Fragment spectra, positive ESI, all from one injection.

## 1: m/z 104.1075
> (44.050,248) C2H6N+ (loss of C3H8O)
> (45.034,473) C2H5O+ (loss of C3H9N)
> (45.057,160)
> (58.066,453) C3H8N+ dimethyliminium
> (59.073,136)
> (60.081,1000) C3H10N+ protonated trimethylamine
> (104.106,234) C5H14NO+ (precursor)
Result: Putatively Choline (C5H14NO, [M]+): C[N+](C)(C)CCO. Observed at 6.9 min.

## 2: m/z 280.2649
> (43.054,533) C3H7+
> (55.056,289)
> (57.071,886) C4H9+
> (67.055,448) C5H7+
> (69.071,1000) C5H9+
> (81.071,191) C6H9+
> (83.086,869) C6H11+
> (86.060,166) C4H8NO+
> (91.054,169) C7H7+
> (93.070,233) C7H9+
> (95.086,471) C7H11+
> (97.103,296)
> (100.075,290) C5H10NO+
> (109.102,457) C8H13+
> (112.075,185) C6H10NO+
> (135.115,184)
> (161.133,173)
> (189.157,239)
Result: The ion is C18H34NO+. Observed at 7.0 min.

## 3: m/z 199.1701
> (41.039,241) C3H5+
> (43.054,205) C3H7+
> (53.038,26)
> (55.055,181) C4H7+
> (67.055,22)
> (69.070,1000) C5H9+
> (83.086,27)
> (111.116,69)
Result: The ion is C12H23O2+. Observed at 7.1 min.
Candidates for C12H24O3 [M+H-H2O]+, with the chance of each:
CC(C)C(=O)OCC(C)(C)C(O)C(C)C, p=0.11
other, p=0.89

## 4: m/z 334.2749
> (46.065,1000) C2H8N+
> (55.019,86) C3H3O+
> (67.055,69) C5H7+
> (72.045,361) C3H6NO+
> (95.086,148) C7H11+
> (97.065,76) C6H9O+
> (100.074,130)
> (112.989,50)
> (114.090,91)
> (156.979,48)
> (163.112,64) C11H15O+
> (165.128,302) C11H17O+
> (176.119,58)
> (180.140,57) C11H18NO+
> (182.155,119) C11H20NO+
> (204.142,43)
> (212.163,70)
> (229.194,75)
Result: The ion is C21H36NO2+. Observed at 7.1 min.
Candidates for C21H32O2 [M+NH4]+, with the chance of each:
Calusterone, CC1CC2=CC(=O)CCC2(C)C2CCC3(C)C(CCC3(C)O)C12, p=0.28
pregnenolone, CC(=O)C1CCC2C3CC=C4CC(O)CCC4(C)C3CCC12C, p=0.12
5beta-pregnan-3,20-dione, CC(=O)C1CCC2C3CCC4CC(=O)CCC4(C)C3CCC12C, p=0.08
other, p=0.52

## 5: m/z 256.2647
> (43.055,199)
> (55.055,20) C4H7+
> (57.070,344) C4H9+
> (67.053,34)
> (69.071,26) C5H9+
> (71.049,24) C4H7O+
> (71.086,72) C5H11+
> (74.061,120) C3H8NO+
> (83.086,40) C6H11+
> (85.101,23) C6H13+
> (88.076,280) C4H10NO+
> (100.075,17)
> (102.092,220) C5H12NO+
> (116.108,95) C6H14NO+
> (130.123,34) C7H16NO+
> (144.138,32)
> (172.170,18)
> (256.264,1000) C16H34NO+ (precursor)
Result: C16H33NO, seen as [M+H]+. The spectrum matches Palmitamide, CCCCCCCCCCCCCCCC(N)=O (MSI level 2). Chain, branch and double-bond positions are not determined. Observed at 7.3 min.

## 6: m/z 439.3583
> (81.070,570) C6H9+
> (83.085,374) C6H11+
> (95.085,669) C7H11+
> (109.101,354) C8H13+
> (111.116,336) C8H15+
> (119.086,465) C9H11+
> (133.100,346)
> (137.132,1000) C10H17+
> (147.115,378)
> (161.132,328) C12H17+
> (179.179,657) C13H23+
> (189.164,834) C14H21+
> (191.179,521)
> (203.180,563) C15H23+
> (205.195,281) C15H25+
> (255.211,277) C19H27+
> (393.353,675) C29H45+ (loss of CH2O2)
> (439.359,326) C30H47O2+ (precursor)
Result: The ion is C30H47O2+. Observed at 7.3 min.

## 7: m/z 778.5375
> (56.050,13)
> (86.097,64) C5H12N+
> (97.099,6)
> (146.982,108) C2H5NaO4P+
> (573.489,17)
> (595.471,113)
> (596.476,16)
> (719.462,204) C39H69NaO8P+ (loss of C3H9N)
> (720.465,38)
> (778.536,1000) C42H78NNaO8P+ (precursor)
Result: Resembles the [M+Na]+ spectrum of PC 34:1 (m/z 782.5670); the precursor differs by -H4. 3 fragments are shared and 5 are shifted. That gives C42H78NO8P ([M+Na]+). Most simply four fewer hydrogens (two more double bonds or rings), position undetermined. Observed at 7.4 min.

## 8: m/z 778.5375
> (43.055,8)
> (58.073,12)
> (71.075,8)
> (74.105,6)
> (86.097,78) C5H12N+
> (95.085,5)
> (146.982,72) C2H5NaO4P+
> (239.238,6) C16H31O+
> (573.490,17)
> (595.471,85)
> (596.475,12)
> (719.463,170) C39H69NaO8P+ (loss of C3H9N)
> (720.468,29)
> (778.537,1000) C42H78NNaO8P+ (precursor)
Result: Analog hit: PC 34:1 | [M+Na]+ | delta -4.0313 | -H4. (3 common, 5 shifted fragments) Formula C42H78NO8P, [M+Na]+. Most simply four fewer hydrogens (two more double bonds or rings), position undetermined. Observed at 7.7 min.

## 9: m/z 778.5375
> (58.067,7)
> (81.071,12) C6H9+
> (86.097,75) C5H12N+
> (88.077,6)
> (88.110,6)
> (109.099,6)
> (124.999,11)
> (125.132,6)
> (146.982,147) C2H5NaO4P+
> (573.488,29)
> (574.491,8)
> (595.470,112)
> (596.477,8) C33H68NNaO4P+
> (704.551,6)
> (719.464,208) C39H69NaO8P+ (loss of C3H9N)
> (720.467,37)
> (731.972,7)
> (778.538,1000) C42H78NNaO8P+ (precursor)
Result: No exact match. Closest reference: PC 34:1 ([M+Na]+ 782.5670), shifted by -4.0313 (-H4). (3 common, 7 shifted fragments) That gives C42H78NO8P ([M+Na]+). Suggests four fewer hydrogens (two more double bonds or rings). Observed at 8.1 min.

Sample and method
Run type: pooled QC
Method: positive ESI, C18, iterative data-dependent MS/MS, collision energy 20 eV
Title: Apple Fruit Methanolic Extraction of Metabolites - Data Dependent LC-MSMS
MassIVE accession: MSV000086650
